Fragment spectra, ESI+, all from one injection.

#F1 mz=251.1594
70.065 (9) C4H8N+
72.081 (100) C4H10N+
73.084 (2)
84.081 (21) C5H10N+
89.107 (6) C4H13N2+
114.091 (4)
130.086 (7) C6H12NO2+
131.118 (2)
154.086 (3)
162.076 (3)
198.113 (33) C10H16NO3+ loss of 2 H2O + NH3
199.116 (2)
215.139 (23) C10H19N2O3+ loss of 2 H2O
216.123 (33) C10H18NO4+ loss of H2O + NH3
217.126 (2)
233.150 (16) C10H21N2O4+ loss of H2O
234.133 (9) C10H20NO5+ loss of NH3
251.160 (56) C10H23N2O5+ precursor
Annotation?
C10H23N2O5+; most likely C10H22N2O5 as [M+H]+. No structure assigned. Retention 0.2 min.
Candidates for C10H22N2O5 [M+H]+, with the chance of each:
- NCCCCNCC(=O)C(O)C(O)C(O)CO (in silico) (0.05)
- NCCCCNC1C(O)OC(CO)C(O)C1O (in silico) (0.04)
- NCCCCNCC1(O)OC(CO)C(O)C1O (in silico) (0.04)
- NCCCCNC(C=O)C(O)C(O)C(O)CO (in silico) (0.03)
- something else (0.84)

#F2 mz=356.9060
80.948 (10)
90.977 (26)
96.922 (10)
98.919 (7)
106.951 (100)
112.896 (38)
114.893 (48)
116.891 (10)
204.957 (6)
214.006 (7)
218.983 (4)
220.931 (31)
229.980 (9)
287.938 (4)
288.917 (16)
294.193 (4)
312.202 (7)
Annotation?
No annotation. Retention 0.2 min.

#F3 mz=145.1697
60.045 (3)
60.081 (13) C3H10N+ loss of C5H11N
69.070 (6) C5H9+ loss of C3H12N2
72.045 (9)
72.081 (7) C4H10N+ loss of C4H11N
86.096 (100) C5H12N+ loss of C3H9N
87.044 (16)
87.100 (4)
128.107 (49)
129.110 (3)
145.170 (3) C8H21N2+ precursor
Identity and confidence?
The ion is C8H21N2+. Class: Organonitrogen compounds. Retention 0.3 min.
Candidates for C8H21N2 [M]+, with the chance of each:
- C[N+](C)(C)CCCCCN (0.45)
- something else (0.55)

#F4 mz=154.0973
95.060 (100) C5H7N2+ loss of C2H5NO
96.064 (4)
112.087 (29) C5H10N3+ loss of C2H2O
136.087 (22) C7H10N3+ loss of H2O
154.097 (36) C7H12N3O+ precursor
Annotation?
The ion is C7H12N3O+. Retention 0.3 min.

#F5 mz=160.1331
55.055 (10) C4H7+
59.050 (2)
60.081 (28) C3H10N+
83.049 (5) C5H7O+ loss of C3H11NO
84.081 (1)
86.060 (3) C4H8NO+ loss of C4H10O
86.096 (22) C5H12N+ loss of C3H6O2
87.100 (3)
101.060 (44) C5H9O2+ loss of C3H9N
102.063 (2)
103.024 (3)
126.091 (1)
133.035 (19)
142.086 (2)
142.123 (8) C8H16NO+ loss of H2O
143.127 (2)
151.045 (5)
160.133 (100) C8H18NO2+ precursor
Annotation?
The ion is C8H18NO2+. Retention 0.3 min.

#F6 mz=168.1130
57.034 (2)
95.060 (100) C5H7N2+ loss of C3H7NO
96.063 (3)
112.087 (36) C5H10N3+ loss of C3H4O
128.019 (6)
150.103 (22) C8H12N3+ loss of H2O
168.113 (40) C8H14N3O+ precursor
Best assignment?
C8H14N3O+; most likely C8H13N3O as [M+H]+. No structure assigned. Retention 0.3 min.
Candidates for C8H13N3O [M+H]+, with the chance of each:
- N-[2-(1H-imidazol-5-yl)ethyl]propanamide, CCC(=O)NCCc1cnc[nH]1 (in silico) (0.17)
- something else (0.83)

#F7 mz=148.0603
56.050 (2) C3H6N+ loss of C2H4O4
84.044 (100) C4H6NO+ loss of CH2O2 + H2O
84.081 (9)
85.028 (2) C4H5O2+ loss of CH5NO2
85.048 (3)
102.055 (32) C4H8NO2+ loss of CH2O2
130.050 (26) C5H8NO3+ loss of H2O
130.086 (4)
148.060 (6) C5H10NO4+ precursor
Best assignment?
C5H9NO4, seen as [M+H]+. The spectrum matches glutamic acid, NC(CCC(=O)O)C(=O)O (MSI level 2). Retention 0.3 min.

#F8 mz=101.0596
55.055 (100) C4H7+ loss of CH2O2
56.050 (48)
56.965 (6)
57.034 (3)
57.053 (4)
59.050 (32) C3H7O+ loss of C2H2O
72.081 (8)
79.018 (3)
83.049 (18) C5H7O+ loss of H2O
101.060 (37) C5H9O2+ precursor
Identity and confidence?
C5H9O2+; most likely C5H8O2 as [M+H]+. No structure assigned. Retention 0.3 min.
Candidates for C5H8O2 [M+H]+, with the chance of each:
- 5-valerolactone, O=C1CCCCO1 (0.25)
- 4-pentenoic acid, C=CCCC(=O)O (0.05)
- Gamma-Valerolactone, CC1CCC(=O)O1 (0.05)
- Glutaraldehyde, O=CCCCC=O (0.03)
- something else (0.62)

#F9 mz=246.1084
70.065 (5) C4H8N+
72.081 (12) C4H10N+
84.081 (13) C5H10N+
86.096 (4) C5H12N+
90.055 (6) C3H8NO2+
113.035 (6) C4H5N2O2+
114.066 (3) C4H8N3O+
115.050 (4) C4H7N2O2+
116.071 (3) C5H10NO2+
130.109 (8)
132.077 (27) C4H10N3O2+
140.082 (5) C6H10N3O+
148.060 (3) C5H10NO4+ loss of C4H6N2O
184.072 (4) C7H10N3O3+ loss of C2H6O2
186.087 (29) C7H12N3O3+ loss of C2H4O2
228.099 (5)
229.154 (3)
246.109 (100) C9H16N3O5+ precursor
Identity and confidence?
The ion is C9H16N3O5+. Retention 0.3 min.

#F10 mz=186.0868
70.065 (5) C4H8N+
84.044 (8) C4H6NO+
84.081 (7) C5H10N+
87.055 (8) C3H7N2O+ loss of C4H5NO2
114.055 (5) C5H8NO2+ loss of C2H4N2O
114.066 (3) C4H8N3O+ loss of C3H4O2
115.050 (23) C4H7N2O2+ loss of C3H5NO
116.071 (14) C5H10NO2+ loss of C2H2N2O
128.071 (4) C6H10NO2+ loss of CH2N2O
130.050 (5) C5H8NO3+ loss of C2H4N2
140.070 (6)
140.082 (12) C6H10N3O+ loss of CH2O2
142.050 (5) C6H8NO3+ loss of CH4N2
144.077 (5) C5H10N3O2+ loss of C2H2O
158.081 (3)
158.092 (9) C6H12N3O2+ loss of CO
168.077 (4) C7H10N3O2+ loss of H2O
186.088 (100) C7H12N3O3+ precursor
Identity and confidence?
Tentative composition C7H12N3O3+. Retention 0.3 min.

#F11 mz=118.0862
55.055 (47) C4H7+ loss of CH5NO2
56.050 (32) C3H6N+ loss of C2H6O2
59.050 (9) C3H7O+ loss of C2H5NO
72.081 (66) C4H10N+ loss of CH2O2
82.065 (4) C5H8N+ loss of 2 H2O
83.049 (18) C5H7O+ loss of H2O + NH3
100.076 (30) C5H10NO+ loss of H2O
101.060 (100) C5H9O2+ loss of NH3
102.063 (3)
118.086 (11) C5H12NO2+ precursor
What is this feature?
The ion is C5H12NO2+. Retention 0.3 min.

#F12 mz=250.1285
70.065 (6) C4H8N+
72.081 (7)
84.081 (17) C5H10N+
86.096 (6)
97.028 (5) C5H5O2+
100.076 (8) C5H10NO+
101.060 (9)
112.076 (5) C6H10NO+
130.086 (6) C6H12NO2+
132.066 (4)
150.091 (4) C9H12NO+
178.086 (5) C10H12NO2+ loss of H8O4
186.113 (6) C9H16NO3+ loss of CH2O2 + H2O
196.097 (22) C10H14NO3+ loss of 3 H2O
214.107 (21) C10H16NO4+ loss of 2 H2O
232.118 (100) C10H18NO5+ loss of H2O
233.122 (5)
250.129 (24) C10H20NO6+ precursor
Which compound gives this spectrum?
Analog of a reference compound (CC(CO)NC(C=O)C(O)C(O)C(O)CO); mass difference +12.0000, +C. Likely C10H19NO6, observed as [M+H]+. Treat the relationship as a lead only. Retention 0.3 min.

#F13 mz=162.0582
60.081 (6) C3H10N+
74.006 (6) C2H4NS+ loss of C4H8O2
74.060 (7) C3H8NO+ loss of C3H4OS
75.027 (29) C3H7S+ loss of C3H5NO2
79.054 (9) C6H7+ loss of H5NO2S
86.096 (9) C5H12N+ loss of CO2S
87.100 (6)
88.039 (100) C3H6NO2+ loss of C3H6S
97.065 (10) C6H9O+ loss of H3NOS
102.055 (6) C4H8NO2+ loss of C2H4S
102.063 (7)
116.053 (65) C5H10NS+ loss of CH2O2
120.011 (25) C3H6NO2S+ loss of C3H6
120.065 (11)
125.060 (12)
143.070 (7)
144.129 (6)
162.058 (45) C6H12NO2S+ precursor
Annotation?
C6H12NO2S+; most likely C6H11NO2S as [M+H]+. No structure assigned. Retention 0.3 min.
Candidates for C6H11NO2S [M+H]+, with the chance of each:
- S-allyl-L-cysteine, C=CCSCC(N)C(=O)O (0.30)
- 5-methylthiomorpholine-3-carboxylic acid, CC1CSCC(C(=O)O)N1 (0.09)
- CC1(C)NC(C(=O)O)CS1 (0.05)
- 6-methylthiomorpholine-3-carboxylic acid, CC1CNC(C(=O)O)CS1 (0.03)
- something else (0.53)

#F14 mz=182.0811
91.054 (7) C7H7+ loss of C2H5NO3
95.049 (3) C6H7O+ loss of C3H5NO2
109.076 (5)
119.049 (22) C8H7O+ loss of CH5NO2
123.044 (38) C7H7O2+ loss of C2H5NO
136.076 (100) C8H10NO+ loss of CH2O2
137.079 (5)
147.044 (20) C9H7O2+ loss of H2O + NH3
165.055 (42) C9H9O3+ loss of NH3
166.058 (3)
182.081 (6) C9H12NO3+ precursor
Identity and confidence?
[M+H]+, C9H11NO3, NC(Cc1ccc(O)cc1)C(=O)O, Tyrosine [level 2]. Retention 0.4 min.

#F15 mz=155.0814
95.060 (100) C5H7N2+ loss of C2H4O2
96.064 (9)
110.071 (23)
112.087 (26)
113.090 (3)
136.087 (21)
137.071 (19) C7H9N2O+ loss of H2O
137.090 (2)
155.081 (7) C7H11N2O2+ precursor
Best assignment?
C7H11N2O2+; most likely C7H10N2O2 as [M+H]+. No structure assigned. Retention 0.4 min.

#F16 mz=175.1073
60.056 (3)
70.065 (6) C4H8N+
72.081 (100) C4H10N+ valine immonium
84.081 (19) C5H10N+ loss of C2H5NO3
86.097 (3) C5H12N+ loss of C2H3NO3
88.039 (6)
102.055 (8)
104.071 (6) C4H10NO2+ loss of C3H5NO
116.071 (3) C5H10NO2+ loss of C2H5NO
118.086 (67) C5H12NO2+ loss of C2H3NO
128.071 (5) C6H10NO2+ loss of CH5NO
128.107 (3)
129.102 (77) C6H13N2O+ loss of CH2O2
130.123 (7)
134.045 (6)
140.107 (6)
157.134 (3)
175.108 (3) C7H15N2O3+ precursor
Best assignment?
[M+H]+ of Gly-Val (C7H14N2O3); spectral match. CC(C)C(NC(=O)CN)C(=O)O. Retention 0.4 min.

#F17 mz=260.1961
70.065 (5) C4H8N+
72.081 (19) C4H10N+
84.081 (100) C5H10N+
86.097 (79) C5H12N+
101.107 (4) C5H13N2+
114.066 (6) C4H8N3O+
129.102 (23) C6H13N2O+
130.050 (9) C5H8NO3+
130.086 (10) C6H12NO2+
130.108 (4)
143.118 (24) C7H15N2O+
147.076 (14) C5H11N2O3+
147.113 (14) C6H15N2O2+
148.060 (11)
171.113 (8) C8H15N2O2+ loss of C4H11NO
215.139 (4) C10H19N2O3+ loss of C2H7N
243.170 (11) C12H23N2O3+ loss of NH3
260.196 (21) C12H26N3O3+ precursor
What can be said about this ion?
C12H26N3O3+; most likely C12H25N3O3 as [M+H]+. No structure assigned. Retention 0.4 min.
Candidates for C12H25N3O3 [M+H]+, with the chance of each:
- isoleucyl-lysine, CCC(C)C(N)C(=O)NC(CCCCN)C(=O)O (0.17)
- leucyllysine, CC(C)CC(N)C(=O)NC(CCCCN)C(=O)O (0.10)
- H-Lys-Leu-OH, CC(C)CC(NC(=O)C(N)CCCCN)C(=O)O (0.04)
- Lysyl-Isoleucine, CCC(C)C(NC(=O)C(N)CCCCN)C(=O)O (0.04)
- something else (0.65)

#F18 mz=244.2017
70.065 (10) C4H8N+
72.045 (2)
72.081 (5) C4H10N+
84.081 (12) C5H10N+
86.060 (4)
86.096 (6) C5H12N+
100.076 (98) C5H10NO+
114.091 (40) C6H12NO+
116.071 (4) C5H10NO2+
128.107 (13) C7H14NO+
129.102 (3)
152.057 (3)
158.093 (2)
175.119 (3)
180.036 (4)
198.124 (22)
227.176 (7) C12H23N2O2+ loss of NH3
244.202 (100) C12H26N3O2+ precursor
What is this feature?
C12H26N3O2+; most likely C12H25N3O2 as [M+H]+. No structure assigned. Retention 0.4 min.
Candidates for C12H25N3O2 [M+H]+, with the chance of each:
- CCC(=O)NCCCCNCCCNC(C)=O (in silico) (0.17)
- CCC(=O)NCCCNCCCCNC(C)=O (in silico) (0.04)
- something else (0.79)

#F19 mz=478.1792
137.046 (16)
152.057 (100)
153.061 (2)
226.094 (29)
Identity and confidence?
Not annotated. Retention 0.4 min.

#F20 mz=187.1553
72.081 (18) C4H10N+
84.044 (8) C4H6NO+
84.081 (18) C5H10N+
86.060 (15) C4H8NO+
86.097 (33) C5H12N+
114.103 (9) C5H12N3+ loss of C3H7NO
115.087 (14) C5H11N2O+ loss of C3H8N2
127.123 (42) C7H15N2+ loss of CH4N2O
128.107 (100) C7H14NO+ loss of CH5N3
129.102 (10) C6H13N2O+ loss of C2H6N2
140.071 (12)
141.074 (7)
142.123 (55)
145.134 (7) C7H17N2O+ loss of CH2N2
147.113 (8)
170.081 (11)
170.129 (69) C8H16N3O+ loss of NH3
187.155 (96) C8H19N4O+ precursor
Which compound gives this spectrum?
C8H19N4O+; most likely C8H18N4O as [M+H]+. No structure assigned. Retention 0.4 min.
Candidates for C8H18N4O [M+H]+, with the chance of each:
- C3:0 Agmatine, CCC(=O)NCCCCNC(=N)N (0.36)
- CC(=O)CNCCCCNC(=N)N (0.12)
- CCC(=O)NC(=N)NCCCCN (in silico) (0.04)
- something else (0.48)

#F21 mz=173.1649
69.070 (3)
71.049 (7) C4H7O+
72.081 (3)
86.097 (100) C5H12N+ loss of C4H9NO
87.100 (3)
100.076 (9) C5H10NO+ loss of C4H11N
103.123 (8) C5H15N2+ loss of C4H6O
114.091 (3)
156.138 (46) C9H18NO+ loss of NH3
157.142 (2)
173.165 (54) C9H21N2O+ precursor
What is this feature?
The ion is C9H21N2O+. Retention 0.5 min.

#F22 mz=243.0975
69.034 (5) C4H5O+
70.065 (3)
71.049 (3) C4H7O+
73.029 (3) C3H5O2+
81.034 (6) C5H5O+
84.045 (3) C4H6NO+
84.081 (4)
86.097 (6)
99.044 (13) C5H7O2+
100.076 (4)
100.112 (3)
117.055 (24) C5H9O3+
127.050 (100) C5H7N2O2+
128.054 (3)
164.985 (3)
197.128 (6)
202.039 (4)
210.087 (5)
Identity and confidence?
[M+H]+ of C10H14N2O5. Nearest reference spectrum Thymidine, Cc1cn(C2CC(O)C(CO)O2)c(=O)[nH]c1=O; the fit is partial, so an isomer is as likely. Retention 0.5 min.

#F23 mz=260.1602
83.061 (40) C4H7N2+
84.045 (39) C4H6NO+
84.081 (10) C5H10N+
86.060 (5) C4H8NO+
86.097 (72) C5H12N+
101.071 (8) C4H9N2O+
129.066 (23) C5H9N2O2+
132.102 (30) C6H14NO2+
143.118 (12) C7H15N2O+
144.102 (5) C7H14NO2+
157.134 (9) C8H17N2O+
196.060 (4)
196.145 (24) C10H18N3O+ loss of CH2O2 + H2O
197.129 (77) C10H17N2O2+ loss of CH5NO2
225.124 (5) C11H17N2O3+ loss of H2O + NH3
242.067 (5)
242.150 (100) C11H20N3O3+ loss of H2O
243.133 (34) C11H19N2O4+ loss of NH3
Annotation?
C11H22N3O4+; most likely C11H21N3O4 as [M+H]+. No structure assigned. Retention 0.5 min.
Candidates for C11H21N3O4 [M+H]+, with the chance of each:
- Gln-Ile, CCC(C)C(NC(=O)C(N)CCC(N)=O)C(=O)O (0.10)
- Gln-Leu, CC(C)CC(NC(=O)C(N)CCC(N)=O)C(=O)O (0.06)
- something else (0.84)

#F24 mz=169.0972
70.065 (3) C4H8N+ loss of C4H5NO2
83.060 (5) C4H7N2+ loss of C4H6O2
95.060 (17) C5H7N2+ loss of C3H6O2
100.076 (3) C5H10NO+ loss of C3H3NO
112.087 (6)
120.081 (20)
121.076 (6) C7H9N2+ loss of CH4O2
121.084 (9)
122.088 (17)
126.066 (26)
133.076 (44) C8H9N2+ loss of 2 H2O
137.060 (29)
139.087 (4) C7H11N2O+ loss of CH2O
146.065 (4)
150.066 (6)
151.087 (66) C8H11N2O+ loss of H2O
152.090 (4)
169.097 (100) C8H13N2O2+ precursor
Best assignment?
C8H13N2O2+; most likely C8H12N2O2 as [M+H]+. No structure assigned. Retention 0.5 min.

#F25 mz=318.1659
70.065 (6) C4H8N+
72.081 (21) C4H10N+
84.045 (7) C4H6NO+
84.081 (11) C5H10N+
86.097 (100) C5H12N+
102.055 (8) C4H8NO2+
130.050 (6) C5H8NO3+
143.118 (46) C7H15N2O+
148.060 (19) C5H10NO4+
157.134 (22) C8H17N2O+
171.113 (7) C8H15N2O2+
173.092 (6) C7H13N2O3+
183.113 (6) C9H15N2O2+
185.129 (6) C9H17N2O2+
185.165 (18) C10H21N2O+
197.129 (12) C10H17N2O2+
200.139 (12) C9H18N3O2+
201.124 (8) C9H17N2O3+
What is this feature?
C13H24N3O6+; most likely C13H23N3O6 as [M+H]+. No structure assigned. Retention 0.5 min.

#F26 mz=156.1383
69.070 (15) C5H9+ loss of C4H9NO
72.081 (14) C4H10N+ loss of C5H8O
79.054 (13) C6H7+ loss of C3H11NO
83.049 (9) C5H7O+ loss of C4H11N
84.081 (21) C5H10N+ loss of C4H8O
86.097 (100) C5H12N+ loss of C4H6O
93.070 (12) C7H9+ loss of C2H9NO
95.060 (7)
97.029 (11)
97.065 (10) C6H9O+ loss of C3H9N
100.076 (13) C5H10NO+ loss of C4H8
110.060 (14)
110.071 (72)
111.044 (30)
128.034 (8)
138.055 (12)
139.075 (10)
156.138 (37) C9H18NO+ precursor
Identity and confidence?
The ion is C9H18NO+. Retention 0.5 min.
Candidates, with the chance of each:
- N-pent-4-enylbutanamide, C=CCCCNC(=O)CCC as [M+H]+ (0.30)
- N-(4-hydroxypentyl)butanamide, CCCC(=O)NCCCC(C)O as [M+H-H2O]+ (0.08)
- something else (0.62)

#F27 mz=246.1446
69.070 (27) C5H9+
70.065 (18) C4H8N+
84.081 (26) C5H10N+
86.097 (72) C5H12N+
87.055 (51) C3H7N2O+
98.024 (18) C4H4NO2+
110.024 (18) C5H4NO2+
116.071 (28) C5H10NO2+
130.109 (25)
132.102 (27) C6H14NO2+
141.102 (72) C7H13N2O+
143.118 (18) C7H15N2O+
166.086 (100) C9H12NO2+ loss of CH8N2O2
183.113 (17) C9H15N2O2+ loss of CH5NO2
187.108 (61) C8H15N2O3+ loss of C2H5NO
200.141 (29)
212.092 (97)
229.118 (43) C10H17N2O4+ loss of NH3
What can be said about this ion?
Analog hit: aspartylleucine | CC(C)CC(NC(=O)C(N)CC(=O)O)C(=O)O | [M+H]+ | delta -0.9840 | +HN -O. Formula C10H19N3O4, [M+H]+. The scaffold is a hypothesis. Retention 0.5 min.

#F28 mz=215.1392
55.055 (3) C4H7+
70.065 (13) C4H8N+
72.081 (53) C4H10N+
84.081 (5) C5H10N+
86.096 (25) C5H12N+
90.948 (4)
98.060 (2)
100.076 (3)
102.055 (8)
116.071 (100) C5H10NO2+ loss of C5H9NO
117.074 (2)
144.102 (3)
152.071 (3) C8H10NO2+ loss of C2H9NO
178.086 (3)
196.097 (7)
198.076 (4)
215.139 (12) C10H19N2O3+ precursor
Annotation?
Formula C10H18N2O3, ion [M+H]+. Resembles Valylproline (CC(C)C(N)C(=O)N1CCCC1C(=O)O) but not peak for peak; possibly an isomer. Retention 0.5 min.

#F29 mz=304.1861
70.065 (6) C4H8N+
72.081 (3)
74.060 (8) C3H8NO+
84.081 (12) C5H10N+
86.097 (100) C5H12N+
101.071 (4) C4H9N2O+
116.071 (3)
120.066 (9) C4H10NO3+
143.118 (4)
157.134 (82) C8H17N2O+
158.137 (4)
185.129 (21) C9H17N2O2+
187.144 (29) C9H19N2O2+
201.124 (4)
209.128 (4) C11H17N2O2+ loss of C2H9NO3
215.139 (14) C10H19N2O3+ loss of C3H7NO2
251.175 (12)
286.176 (9) C13H24N3O4+ loss of H2O
Which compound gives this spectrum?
C13H26N3O5+; most likely C13H25N3O5 as [M+H]+. No structure assigned. Class: Polypeptides. Retention 0.5 min.
Candidates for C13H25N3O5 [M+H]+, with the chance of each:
- Ile-Ala-Thr, CCC(C)C(N)C(=O)NC(C)C(=O)NC(C(=O)O)C(C)O (0.24)
- Leu-Ala-Thr, CC(C)CC(N)C(=O)NC(C)C(=O)NC(C(=O)O)C(C)O (0.06)
- something else (0.70)

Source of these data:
Organism or sample type: Homo sapiens
MS platform: Q Exactive
Sample: method: C18 RP UHPLC positive, Q Exactive; treatment: stored dry (no buffer); material: stool
Data set: Neurogerm Core buffer-stored samples.
